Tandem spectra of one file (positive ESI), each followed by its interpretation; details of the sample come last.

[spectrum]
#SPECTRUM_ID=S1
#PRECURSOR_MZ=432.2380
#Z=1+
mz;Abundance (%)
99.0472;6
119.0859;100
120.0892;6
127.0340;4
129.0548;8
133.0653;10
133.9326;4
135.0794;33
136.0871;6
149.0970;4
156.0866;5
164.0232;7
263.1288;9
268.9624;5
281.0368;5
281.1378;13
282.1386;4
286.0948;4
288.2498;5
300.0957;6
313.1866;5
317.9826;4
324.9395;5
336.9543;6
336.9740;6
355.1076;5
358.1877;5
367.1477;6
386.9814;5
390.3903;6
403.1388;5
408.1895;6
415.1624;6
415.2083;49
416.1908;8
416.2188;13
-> Composition C24H34NO6+; not identified further. Retention 204 s.
Peak assignments: 416.2188 = C24H32O6+•; 281.1378 = C15H21O5+; 263.1288 = C15H19O4+; 149.0970 = C10H13O+; 135.0794 = C9H11O+; 133.0653 = C9H9O+; 129.0548 = C6H9O3+; 119.0859 = C9H11+

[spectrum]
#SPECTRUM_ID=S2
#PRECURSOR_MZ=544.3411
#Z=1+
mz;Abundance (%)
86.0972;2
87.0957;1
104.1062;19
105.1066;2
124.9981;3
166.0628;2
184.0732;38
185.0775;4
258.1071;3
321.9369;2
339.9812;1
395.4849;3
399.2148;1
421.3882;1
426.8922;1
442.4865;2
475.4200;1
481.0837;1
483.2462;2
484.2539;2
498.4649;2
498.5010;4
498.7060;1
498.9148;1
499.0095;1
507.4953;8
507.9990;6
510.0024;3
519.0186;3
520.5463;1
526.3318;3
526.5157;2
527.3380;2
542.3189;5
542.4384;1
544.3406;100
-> Fragments are those of a lysophosphatidylcholine. Mass fits LPC 20:4, C28H50NO7P, as [M+H]+. Retention 233 s.
Peak assignments: 544.3406 = C28H51NO7P+ (precursor); 526.3318 = C28H49NO6P+ (loss of H2O); 184.0732 = C5H15NO4P+; 166.0628 = C5H13NO3P+; 104.1062 = C5H14NO+; 86.0972 = C5H12N+

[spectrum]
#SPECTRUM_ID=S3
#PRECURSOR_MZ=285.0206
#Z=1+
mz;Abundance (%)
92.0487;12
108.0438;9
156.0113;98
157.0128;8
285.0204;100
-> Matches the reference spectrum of Sulfachloropyridazine. Formula C10H9ClN4O2S, ion [M+H]+, structure n1nc(Cl)ccc1NS(=O)(=O)c1ccc(N)cc1. Could also be Sulfaclozine (Nc1ccc(S(=O)(=O)Nc2cncc(Cl)n2)cc1). Belongs to Benzene and substituted derivatives. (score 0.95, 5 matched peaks). Retention 127 s.
Peak assignments: 285.0204 = C10H10ClN4O2S+ (precursor); 156.0113 = C6H6NO2S+; 108.0438 = C6H6NO+; 92.0487 = C6H6N+

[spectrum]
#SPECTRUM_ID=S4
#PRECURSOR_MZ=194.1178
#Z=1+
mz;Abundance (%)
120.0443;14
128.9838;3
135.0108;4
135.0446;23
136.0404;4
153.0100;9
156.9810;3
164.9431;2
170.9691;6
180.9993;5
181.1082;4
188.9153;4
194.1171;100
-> C11H16NO2+; most likely C11H15NO2 as [M+H]+. No structure assigned. Retention 88 s.
Peak assignments: 194.1171 = C11H16NO2+ (precursor); 136.0404 = C7H6NO2+ (loss of C4H10); 135.0446 = C8H7O2+ (loss of C3H9N); 120.0443 = C7H6NO+ (loss of C4H10O)

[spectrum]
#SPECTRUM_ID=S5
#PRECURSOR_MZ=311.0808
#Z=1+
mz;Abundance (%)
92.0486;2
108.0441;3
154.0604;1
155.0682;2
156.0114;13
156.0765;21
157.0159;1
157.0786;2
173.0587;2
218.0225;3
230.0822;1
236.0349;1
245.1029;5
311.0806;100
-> Neutral formula C12H14N4O4S ([M+H]+); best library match Sulfadimethoxine, SMILES COc1cc(NS(=O)(=O)c2ccc(N)cc2)nc(OC)n1. Alternative with the same formula: Sulfadoxine (COc1ncnc(NS(=O)(=O)c2ccc(N)cc2)c1OC). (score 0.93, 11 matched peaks). Retention 143 s.
Peak assignments: 311.0806 = C12H15N4O4S+ (precursor); 245.1029 = C12H13N4O2+ (loss of H2O2S); 218.0225 = C6H8N3O4S+ (loss of C6H7N); 156.0765 = C6H10N3O2+; 156.0114 = C6H6NO2S+; 154.0604 = C6H8N3O2+; 108.0441 = C6H6NO+; 92.0486 = C6H6N+

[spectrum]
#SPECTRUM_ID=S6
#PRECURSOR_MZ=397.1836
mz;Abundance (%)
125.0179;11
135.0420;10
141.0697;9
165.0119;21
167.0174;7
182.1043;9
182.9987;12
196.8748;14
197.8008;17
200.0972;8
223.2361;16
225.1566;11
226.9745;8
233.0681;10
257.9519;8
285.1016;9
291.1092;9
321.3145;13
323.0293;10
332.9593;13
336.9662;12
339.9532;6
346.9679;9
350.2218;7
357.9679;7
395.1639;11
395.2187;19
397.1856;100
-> Unknown. Retention 181 s.

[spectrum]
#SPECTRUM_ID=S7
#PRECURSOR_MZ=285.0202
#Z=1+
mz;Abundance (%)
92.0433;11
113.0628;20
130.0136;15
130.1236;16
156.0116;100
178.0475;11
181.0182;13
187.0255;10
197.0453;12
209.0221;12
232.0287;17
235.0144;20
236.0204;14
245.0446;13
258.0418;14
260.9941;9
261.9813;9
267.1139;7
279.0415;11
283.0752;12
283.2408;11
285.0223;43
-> Sulfachloropyridazine, Nc1ccc(S(=O)(=O)Nc2ccc(Cl)nn2)cc1 or a close isomer (C10H9ClN4O2S, [M+H]+). Likely class: Benzene and substituted derivatives. Retention 129 s.
Peak assignments: 285.0223 = C10H10ClN4O2S+ (precursor); 235.0144 = C10H6ClN3O2+•; 209.0221 = C8H6ClN4O+ (loss of C2H4OS); 181.0182 = C6H5N4OS+; 178.0475 = C7H6N4O2+•; 156.0116 = C6H6NO2S+
Ranked candidates for C10H9ClN4O2S [M+H]+: Sulfachloropyridazine, Nc1ccc(S(=O)(=O)Nc2ccc(Cl)nn2)cc1 33%; Sulfaclozine, Nc1ccc(S(=O)(=O)Nc2cncc(Cl)n2)cc1 15%; not listed 52%

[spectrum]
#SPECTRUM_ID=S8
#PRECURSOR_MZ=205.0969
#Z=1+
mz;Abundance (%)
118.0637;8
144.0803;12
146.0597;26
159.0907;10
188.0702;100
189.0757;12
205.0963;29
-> Neutral formula C11H12N2O2 ([M+H]+); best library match Tryptophan, SMILES OC(=O)C(N)Cc1c[nH]c2ccccc12. The spectrum does not separate it from O=C(O)CNCc1c[nH]c2ccccc12. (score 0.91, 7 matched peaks). Retention 94 s.
Peak assignments: 205.0963 = C11H13N2O2+ (precursor); 188.0702 = C11H10NO2+ (loss of NH3); 159.0907 = C10H11N2+ (loss of CH2O2); 146.0597 = C9H8NO+ (loss of C2H5NO); 144.0803 = C10H10N+ (loss of CH3NO2)

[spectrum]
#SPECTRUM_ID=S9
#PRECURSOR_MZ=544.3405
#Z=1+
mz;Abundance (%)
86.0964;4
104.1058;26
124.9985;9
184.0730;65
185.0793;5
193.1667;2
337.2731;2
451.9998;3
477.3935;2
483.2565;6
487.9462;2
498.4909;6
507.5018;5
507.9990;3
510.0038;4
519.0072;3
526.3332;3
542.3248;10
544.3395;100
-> Lipid: LPC 20:4 (C28H50NO7P, [M+H]+). Double-bond position and branching are not determined. Retention 232 s.
Peak assignments: 544.3395 = C28H51NO7P+ (precursor); 526.3332 = C28H49NO6P+ (loss of H2O); 184.0730 = C5H15NO4P+; 86.0964 = C5H12N+

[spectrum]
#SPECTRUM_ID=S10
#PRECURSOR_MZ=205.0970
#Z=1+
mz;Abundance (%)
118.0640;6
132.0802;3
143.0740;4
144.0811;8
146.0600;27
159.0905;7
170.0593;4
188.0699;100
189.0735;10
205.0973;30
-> Putatively Tryptophan (C11H12N2O2, [M+H]+): NC(Cc1c[nH]c2ccccc12)C(=O)O Alternative with the same formula: O=C(O)CNCc1c[nH]c2ccccc12. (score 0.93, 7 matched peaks). Retention 95 s.
Peak assignments: 205.0973 = C11H13N2O2+ (precursor); 188.0699 = C11H10NO2+ (loss of NH3); 170.0593 = C11H8NO+ (loss of H2O + NH3); 146.0600 = C9H8NO+ (loss of C2H5NO); 144.0811 = C10H10N+ (loss of CH3NO2); 132.0802 = C9H10N+ (loss of C2H3NO2)

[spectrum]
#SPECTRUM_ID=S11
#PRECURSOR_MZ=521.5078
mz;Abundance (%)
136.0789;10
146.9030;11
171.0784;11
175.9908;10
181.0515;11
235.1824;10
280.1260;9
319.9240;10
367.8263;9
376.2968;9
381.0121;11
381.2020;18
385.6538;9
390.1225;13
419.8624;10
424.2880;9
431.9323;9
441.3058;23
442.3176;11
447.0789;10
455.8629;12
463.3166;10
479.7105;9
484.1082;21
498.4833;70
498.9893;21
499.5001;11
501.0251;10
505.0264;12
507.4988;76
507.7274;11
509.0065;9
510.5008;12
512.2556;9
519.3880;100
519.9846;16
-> Unassigned. Retention 124 s.

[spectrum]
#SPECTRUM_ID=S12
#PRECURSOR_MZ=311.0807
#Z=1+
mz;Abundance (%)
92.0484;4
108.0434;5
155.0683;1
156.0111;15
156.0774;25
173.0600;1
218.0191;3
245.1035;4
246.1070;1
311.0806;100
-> [M+H]+ of Sulfadimethoxine (C12H14N4O4S); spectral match. COc1cc(NS(=O)(=O)c2ccc(N)cc2)nc(OC)n1. (Benzenoids / Benzene and substituted derivatives). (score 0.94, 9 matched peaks). Retention 145 s.
Peak assignments: 311.0806 = C12H15N4O4S+ (precursor); 245.1035 = C12H13N4O2+ (loss of H2O2S); 156.0774 = C6H10N3O2+; 156.0111 = C6H6NO2S+

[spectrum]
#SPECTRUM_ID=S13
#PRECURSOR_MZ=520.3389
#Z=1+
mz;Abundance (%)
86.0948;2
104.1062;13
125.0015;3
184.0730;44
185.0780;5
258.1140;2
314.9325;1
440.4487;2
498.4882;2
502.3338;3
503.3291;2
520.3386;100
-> lysophosphatidylcholine; LPC 18:2; C26H50NO7P; [M+H]+. Double-bond position and branching are not determined. Retention 231 s.
Peak assignments: 520.3386 = C26H51NO7P+ (precursor); 502.3338 = C26H49NO6P+ (loss of H2O); 184.0730 = C5H15NO4P+; 104.1062 = C5H14NO+

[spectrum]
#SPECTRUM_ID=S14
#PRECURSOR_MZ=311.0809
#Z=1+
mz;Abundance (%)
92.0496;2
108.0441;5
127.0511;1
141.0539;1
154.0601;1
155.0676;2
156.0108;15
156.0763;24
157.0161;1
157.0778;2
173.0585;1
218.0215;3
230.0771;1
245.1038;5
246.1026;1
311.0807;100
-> Sulfadimethoxine, COc1cc(NS(=O)(=O)c2ccc(N)cc2)nc(OC)n1 or a close isomer (C12H14N4O4S, [M+H]+). Retention 142 s.
Peak assignments: 311.0807 = C12H15N4O4S+ (precursor); 245.1038 = C12H13N4O2+ (loss of H2O2S); 156.0763 = C6H10N3O2+; 156.0108 = C6H6NO2S+; 154.0601 = C6H8N3O2+; 127.0511 = C5H7N2O2+; 108.0441 = C6H6NO+; 92.0496 = C6H6N+
Ranked candidates for C12H14N4O4S [M+H]+: Sulfadimethoxine, COc1cc(NS(=O)(=O)c2ccc(N)cc2)nc(OC)n1 40%; sulphamoprine, COc1cc(OC)nc(NS(=O)(=O)c2ccc(N)cc2)n1 9%; Sulfadoxine, COc1ncnc(NS(=O)(=O)c2ccc(N)cc2)c1OC 5%; not listed 46%

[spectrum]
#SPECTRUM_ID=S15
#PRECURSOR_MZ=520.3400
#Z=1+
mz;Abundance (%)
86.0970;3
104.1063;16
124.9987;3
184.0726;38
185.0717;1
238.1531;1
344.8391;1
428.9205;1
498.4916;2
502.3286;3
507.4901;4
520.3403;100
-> LPC 18:2, C26H50NO7P, [M+H]+; lysophosphatidylcholine by its class-specific fragments. Retention 232 s.
Peak assignments: 520.3403 = C26H51NO7P+ (precursor); 502.3286 = C26H49NO6P+ (loss of H2O); 184.0726 = C5H15NO4P+; 104.1063 = C5H14NO+; 86.0970 = C5H12N+

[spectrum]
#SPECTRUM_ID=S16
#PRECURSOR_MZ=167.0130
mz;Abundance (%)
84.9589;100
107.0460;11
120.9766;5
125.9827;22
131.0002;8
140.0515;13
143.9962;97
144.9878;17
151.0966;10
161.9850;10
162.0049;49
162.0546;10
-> Unassigned. Retention 233 s.

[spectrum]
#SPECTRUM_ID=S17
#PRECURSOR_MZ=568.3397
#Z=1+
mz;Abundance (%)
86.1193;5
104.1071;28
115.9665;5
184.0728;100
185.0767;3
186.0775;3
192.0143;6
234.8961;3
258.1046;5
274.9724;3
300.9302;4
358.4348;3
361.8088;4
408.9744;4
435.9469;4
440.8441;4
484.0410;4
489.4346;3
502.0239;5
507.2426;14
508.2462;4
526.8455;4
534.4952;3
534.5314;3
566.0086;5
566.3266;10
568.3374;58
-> lysophosphatidylcholine; LPC 22:6; C30H50NO7P; [M+H]+. Retention 233 s.
Peak assignments: 568.3374 = C30H51NO7P+ (precursor); 184.0728 = C5H15NO4P+; 104.1071 = C5H14NO+

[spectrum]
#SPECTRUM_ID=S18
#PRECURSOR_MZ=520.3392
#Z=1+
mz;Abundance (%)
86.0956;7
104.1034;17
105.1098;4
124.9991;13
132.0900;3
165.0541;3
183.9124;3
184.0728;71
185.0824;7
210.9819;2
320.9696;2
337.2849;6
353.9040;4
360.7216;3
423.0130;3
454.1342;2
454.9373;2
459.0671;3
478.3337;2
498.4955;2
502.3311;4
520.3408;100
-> [M+H]+ of C26H50NO7P. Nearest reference: LPC 18:2; the fit is partial. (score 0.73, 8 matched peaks). Retention 233 s.
Peak assignments: 520.3408 = C26H51NO7P+ (precursor); 502.3311 = C26H49NO6P+ (loss of H2O); 185.0824 = C9H13O4+; 184.0728 = C5H15NO4P+; 124.9991 = C2H6O4P+; 86.0956 = C5H12N+

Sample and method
Organism or sample type: Mus musculus
Acquired on: maXis
Material: fluid
Treatment: poly I:C, Streptococcus
Data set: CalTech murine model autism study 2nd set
